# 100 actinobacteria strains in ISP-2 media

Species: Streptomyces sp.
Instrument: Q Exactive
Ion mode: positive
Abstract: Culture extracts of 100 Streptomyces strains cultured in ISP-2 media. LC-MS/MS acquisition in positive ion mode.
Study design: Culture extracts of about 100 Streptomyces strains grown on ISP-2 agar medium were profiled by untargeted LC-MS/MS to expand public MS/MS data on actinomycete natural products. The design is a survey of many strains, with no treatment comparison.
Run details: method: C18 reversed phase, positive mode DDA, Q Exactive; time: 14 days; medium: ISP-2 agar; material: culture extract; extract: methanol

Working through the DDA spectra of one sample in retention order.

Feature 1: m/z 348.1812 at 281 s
strong (>30%): 123.1170 [C9H15+] 151.1120 [C10H15O+] 162.0552 [C9H8NO2+] 330.1704 [C19H24NO4+ (loss of H2O)]
medium (5-30%): 109.0649 [C7H9O+] 109.1013 [C8H13+] 123.0806 [C8H11O+] 206.0451 [C10H8NO4+] 260.0921 [C14H14NO4+ (loss of C5H12O)] 331.1740
Identity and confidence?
Ion C19H26NO5+, likely [M+H]+ of C19H25NO5; structure open. Estimated probability 0.93.

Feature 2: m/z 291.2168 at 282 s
strong (>30%): 115.0756 [C6H11O2+] 157.1226 [C9H17O2+]
medium (5-30%): 101.0964 [C6H13O+] 117.0912 [C6H13O2+] 123.0806 [C8H11O+] 158.1259 169.0863 227.9386 250.9548 251.1255
Which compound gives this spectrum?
Ion C15H31O5+, likely [M+H]+ of C15H30O5; structure open. Estimated probability 0.94.

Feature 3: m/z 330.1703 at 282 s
strong (>30%): 123.1170 [C9H15+] 151.1121 [C10H15O+] 260.0920 [C14H14NO4+ (loss of C5H10)] 330.1712 [C19H24NO4+ (precursor)]
medium (5-30%): 109.0649 [C7H9O+] 109.1014 [C8H13+] 123.0807 [C8H11O+] 162.0554 [C9H8NO2+] 178.0499 [C9H8NO3+] 206.0453 [C10H8NO4+]
Identity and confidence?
The ion is C19H24NO4+. Estimated probability 0.99. Co-elutes with 1, which gives this ion as a fragment: possibly formed in the source.

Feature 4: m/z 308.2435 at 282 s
strong (>30%): 115.0755 [C6H11O2+] 157.1226 [C9H17O2+]
medium (5-30%): 101.0962 [C6H13O+] 117.0912 [C6H13O2+] 291.2169 [C15H31O5+ (loss of NH3)]
weak (<5%): 158.1260 175.1331 [C9H19O3+] 215.1644 267.1208
Best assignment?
Ion C15H34NO5+, likely [M+NH4]+ of C15H30O5; structure open. Estimated probability 0.88.

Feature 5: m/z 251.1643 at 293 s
strong (>30%): 251.1644 [C15H23O3+ (precursor)]
medium (5-30%): 127.0391 [C6H7O3+] 139.0391 [C7H7O3+] 149.1327 [C11H17+] 173.1327 [C13H17+ (loss of C2H6O3)] 181.0861 [C10H13O3+ (loss of C5H10)] 191.1432 [C13H19O+ (loss of C2H4O2)] 195.1017 [C11H15O3+ (loss of C4H8)] 209.1175 [C12H17O3+ (loss of C3H6)] 209.1538 [C13H21O2+ (loss of C2H2O)]
Which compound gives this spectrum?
The ion is C15H23O3+. Estimated probability 1.00.

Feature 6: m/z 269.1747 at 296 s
strong (>30%): 251.1645 [C15H23O3+ (loss of H2O)]
medium (5-30%): 127.0391 [C6H7O3+] 139.0391 [C7H7O3+] 191.1432 [C13H19O+ (loss of C2H6O3)] 195.1018 [C11H15O3+ (loss of C4H10O)] 209.1539 [C13H21O2+ (loss of C2H4O2)] 252.1678
weak (<5%): 149.1327 [C11H17+] 181.0861 [C10H13O3+ (loss of C5H12O)] 209.1175 [C12H17O3+ (loss of C3H8O)]
What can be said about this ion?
Ion C15H25O4+, likely [M+H]+ of C15H24O4; structure open. Estimated probability 0.99.
Ranked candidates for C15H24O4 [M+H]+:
O=c1cc(O)cc(CCCCCCCCCCO)o1 (in silico): 12%
something else: 88%

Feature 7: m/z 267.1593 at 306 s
strong (>30%): 267.1594 [C15H23O4+ (precursor)]
medium (5-30%): 123.1170 [C9H15+] 139.0391 [C7H7O3+] 147.1170 [C11H15+] 165.1276 [C11H17O+] 183.1382 [C11H19O2+ (loss of C4H4O2)] 201.1487 [C11H21O3+ (loss of C4H2O)] 225.1488 [C13H21O3+ (loss of C2H2O)] 249.1489 [C15H21O3+ (loss of H2O)]
weak (<5%): 123.0806 [C8H11O+]
Which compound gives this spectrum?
The ion is C15H23O4+. Estimated probability 0.99.

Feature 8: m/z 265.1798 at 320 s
strong (>30%): 265.1801 [C16H25O3+ (precursor)]
medium (5-30%): 127.0391 [C6H7O3+] 139.0391 [C7H7O3+] 181.0861 [C10H13O3+ (loss of C6H12)] 187.1483 [C14H19+ (loss of C2H6O3)] 195.1017 [C11H15O3+ (loss of C5H10)] 205.1590 [C14H21O+ (loss of C2H4O2)] 209.1175 [C12H17O3+ (loss of C4H8)] 223.1332 [C13H19O3+ (loss of C3H6)] 223.1695 [C14H23O2+ (loss of C2H2O)]
Best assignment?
The ion is C16H25O3+. Estimated probability 0.99.

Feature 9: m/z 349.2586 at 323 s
strong (>30%): 115.0756 [C6H11O2+] 157.1226 [C9H17O2+]
medium (5-30%): 101.0599 [C5H9O2+] 111.0806 [C7H11O+] 113.0597 [C6H9O2+] 117.0911 [C6H13O2+] 123.0804 [C8H11O+] 158.1259 169.0861 [C9H13O3+] 309.1306
What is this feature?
The ion is C18H37O6+. Estimated probability 0.99.

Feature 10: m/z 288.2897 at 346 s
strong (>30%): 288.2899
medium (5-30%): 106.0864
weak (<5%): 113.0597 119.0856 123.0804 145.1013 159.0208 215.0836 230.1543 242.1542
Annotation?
The ion is C17H38NO2+. Estimated probability 0.98.

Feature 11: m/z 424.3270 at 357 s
strong (>30%): 115.0755 [C6H11O2+] 157.1226 [C9H17O2+]
medium (5-30%): 101.0962 [C6H13O+] 117.0911 [C6H13O2+] 175.1332 [C9H19O3+] 215.1645 [C12H23O3+]
weak (<5%): 158.1258 159.1383 233.1751 407.3011 [C21H43O7+ (loss of NH3)]
Annotation?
Ion C21H46NO7+, likely [M+NH4]+ of C21H42O7; structure open. Likely class: Organooxygen compounds. Estimated probability 0.99.
Ranked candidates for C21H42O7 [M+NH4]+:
C=CCOCC(C)OCC(C)OCC(C)OCC(C)OCC(C)OCC(C)O: 46%
something else: 54%

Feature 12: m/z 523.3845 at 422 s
strong (>30%): 115.0755 [C6H11O2+] 157.1226 [C9H17O2+]
medium (5-30%): 101.0599 [C5H9O2+] 109.1013 [C8H13+] 111.0805 [C7H11O+] 113.0597 [C6H9O2+] 117.0911 [C6H13O2+] 121.1013 [C9H13+] 123.0416 123.0805 [C8H11O+]
Annotation?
The ion is C27H55O9+. This ion alone may not settle the call. Estimated probability 0.94.

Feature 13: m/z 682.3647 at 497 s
strong (>30%): 581.2437 [C31H30FN8O3+] 637.3061 [C35H38FN8O3+ (loss of C2H7N)]
medium (5-30%): 123.0418 137.0576 197.0787 525.1819 [C27H22FN8O3+] 527.1882 582.2454 584.2530 [C30H31FN9O3+ (loss of C7H14)] 638.3091
What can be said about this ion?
C37H45FN9O3+ fits the precursor and fragments; [M+H]+ of C37H44FN9O3. Structure not assigned.

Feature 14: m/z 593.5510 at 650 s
strong (>30%): 109.1015 [C8H13+] 593.5516 [C38H73O4+ (precursor)]
medium (5-30%): 111.1171 [C8H15+] 123.0419 123.0807 [C8H11O+] 123.1171 [C9H15+] 137.1328 [C10H17+] 151.1485 [C11H19+] 239.2372 [C16H31O+]
weak (<5%): 263.2744 [C19H35+]
What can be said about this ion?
The ion is C38H73O4+. Likely class: Glycerolipids. Estimated probability 0.99.
